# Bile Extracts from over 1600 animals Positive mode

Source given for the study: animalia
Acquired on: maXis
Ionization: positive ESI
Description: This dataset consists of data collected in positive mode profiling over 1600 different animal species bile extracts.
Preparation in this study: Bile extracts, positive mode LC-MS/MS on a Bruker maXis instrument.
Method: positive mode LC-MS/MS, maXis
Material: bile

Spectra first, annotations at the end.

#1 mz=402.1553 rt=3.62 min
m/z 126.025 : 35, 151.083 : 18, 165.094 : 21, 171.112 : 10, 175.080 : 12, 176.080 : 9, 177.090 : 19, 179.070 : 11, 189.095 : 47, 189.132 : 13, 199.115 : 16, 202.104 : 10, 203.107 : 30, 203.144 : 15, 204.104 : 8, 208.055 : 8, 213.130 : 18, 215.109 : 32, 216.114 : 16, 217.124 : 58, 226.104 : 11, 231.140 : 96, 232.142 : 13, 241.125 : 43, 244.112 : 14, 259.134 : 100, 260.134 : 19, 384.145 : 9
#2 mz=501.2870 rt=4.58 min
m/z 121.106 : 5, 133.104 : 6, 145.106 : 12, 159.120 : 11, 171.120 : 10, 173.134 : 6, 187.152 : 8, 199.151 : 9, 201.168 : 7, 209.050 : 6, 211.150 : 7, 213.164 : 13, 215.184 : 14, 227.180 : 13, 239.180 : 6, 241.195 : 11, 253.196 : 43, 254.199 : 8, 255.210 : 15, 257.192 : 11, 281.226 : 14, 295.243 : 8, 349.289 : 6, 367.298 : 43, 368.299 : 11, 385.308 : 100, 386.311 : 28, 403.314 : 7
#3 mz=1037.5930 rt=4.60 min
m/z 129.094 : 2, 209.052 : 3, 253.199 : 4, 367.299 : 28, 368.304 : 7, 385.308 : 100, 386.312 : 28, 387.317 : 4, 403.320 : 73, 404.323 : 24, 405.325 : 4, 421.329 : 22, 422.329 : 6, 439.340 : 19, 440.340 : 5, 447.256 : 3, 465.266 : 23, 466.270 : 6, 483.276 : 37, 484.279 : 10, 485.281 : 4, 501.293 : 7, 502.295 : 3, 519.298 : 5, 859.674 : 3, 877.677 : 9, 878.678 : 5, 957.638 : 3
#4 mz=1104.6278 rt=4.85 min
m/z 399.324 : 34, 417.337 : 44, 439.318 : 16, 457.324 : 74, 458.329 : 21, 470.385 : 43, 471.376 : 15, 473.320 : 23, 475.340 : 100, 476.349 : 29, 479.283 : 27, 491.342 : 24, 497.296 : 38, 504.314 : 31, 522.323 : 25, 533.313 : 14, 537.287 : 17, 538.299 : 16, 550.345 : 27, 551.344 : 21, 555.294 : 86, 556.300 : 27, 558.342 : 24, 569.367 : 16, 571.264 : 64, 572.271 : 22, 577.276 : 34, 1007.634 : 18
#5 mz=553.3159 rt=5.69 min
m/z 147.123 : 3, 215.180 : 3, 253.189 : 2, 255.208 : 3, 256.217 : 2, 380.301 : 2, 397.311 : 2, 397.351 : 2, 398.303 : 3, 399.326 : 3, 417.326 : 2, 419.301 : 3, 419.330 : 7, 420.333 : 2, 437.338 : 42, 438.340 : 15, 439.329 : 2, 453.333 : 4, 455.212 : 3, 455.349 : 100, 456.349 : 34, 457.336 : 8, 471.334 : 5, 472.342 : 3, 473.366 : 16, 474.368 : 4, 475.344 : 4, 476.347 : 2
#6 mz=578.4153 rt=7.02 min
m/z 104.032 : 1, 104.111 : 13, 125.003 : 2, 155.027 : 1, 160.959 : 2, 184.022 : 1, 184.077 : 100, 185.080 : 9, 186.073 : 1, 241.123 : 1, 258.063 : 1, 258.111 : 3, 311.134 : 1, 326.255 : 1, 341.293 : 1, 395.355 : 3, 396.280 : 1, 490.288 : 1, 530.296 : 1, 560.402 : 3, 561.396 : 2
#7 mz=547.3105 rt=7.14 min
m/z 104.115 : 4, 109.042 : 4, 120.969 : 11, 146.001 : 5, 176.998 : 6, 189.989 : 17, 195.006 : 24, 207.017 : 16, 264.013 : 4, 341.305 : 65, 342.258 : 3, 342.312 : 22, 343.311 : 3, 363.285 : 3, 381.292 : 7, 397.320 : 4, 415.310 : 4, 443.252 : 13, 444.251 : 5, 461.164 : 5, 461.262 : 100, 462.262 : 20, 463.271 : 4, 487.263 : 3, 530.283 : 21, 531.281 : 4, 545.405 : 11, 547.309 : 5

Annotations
1 (402.1553): Likely formula C18H27NO7S ([M+H]+, ion C18H28NO7S+).
Peaks:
  165.094 C7H17O2S+
  175.080 C8H15O2S+
  179.070 C10H11O3+
  189.095 C9H17O2S+
  189.132 C10H21OS+
  199.115 C11H19OS+
  203.107 C13H15O2+
  203.144 C14H19O+
  204.104 C9H18NO2S+
  213.130 C12H21OS+
  215.109 C11H19O2S+
  217.124 C14H17O2+
  231.140 C15H19O2+
  241.125 C13H21O2S+
  259.134 C16H19O3+
  260.134 C12H22NO3S+
2 (501.2870): [M+H-H2O]+ of C26H46O8S; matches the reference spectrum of CC(CCC(CCO)OS(=O)(=O)O)C1CCC2C3C(O)CC4CC(O)CCC4(C)C3CC(O)C12C.
Peaks:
  133.104 C7H17S+
  159.120 C9H19S+
  171.120 C10H19S+
  173.134 C13H17+
  187.152 C11H23S+
  199.151 C12H23S+
  201.168 C12H25S+
  211.150 C16H19+
  213.164 C16H21+
  215.184 C13H27S+
  227.180 C17H23+
  239.180 C18H23+
  241.195 C18H25+
  253.196 C19H25+
  255.210 C19H27+
3 (1037.5930): Ion formula C52H93O16S2+; adduct and structure open. Likely class: Steroids and steroid derivatives.
Structure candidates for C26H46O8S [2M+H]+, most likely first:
  30% CC(CCC(CCO)OS(=O)(=O)O)C1CCC2C3C(O)CC4CC(O)CCC4(C)C3CC(O)C12C
  3% CC(CCC(O)CCOS(=O)(=O)O)C1CCC2C3C(O)CC4CC(O)CCC4(C)C3CC(O)C12C (in silico)
  67% not listed
Peaks:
  367.299 C26H39O+
  385.308 C26H41O2+
  403.320 C26H43O3+
  421.329 C26H45O4+
4 (1104.6278): Ion formula C54H99NNaO16S2+; adduct and structure open. This ion alone may not settle the call.
5 (553.3159): Likely formula C28H50O7S ([M+Na]+, ion C28H50NaO7S+).
Peaks:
  419.330 C25H48NaOS+
  455.349 C28H48NaO3+ (H2O4S lost)
6 (578.4153): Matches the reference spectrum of LPC 22:1: C30H60NO7P, ion [M+H]+.
Peaks:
  184.077 C12H10NO+
7 (547.3105): Formula only (level 4): ion C23H44ClN8O5+; adduct uncertain.
Peaks:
  109.042 C4H10ClO+
  120.969 C3H2ClO3+
  146.001 C5H5ClNO2+
  342.312 C19H40N3O2+
  381.292 C14H37N8O4+
  444.251 C19H35ClN7O3+
  461.262 C20H38ClN6O4+ (C3H6N2O lost)
  530.283 C23H41ClN7O5+ (NH3 lost)
  547.309 precursor
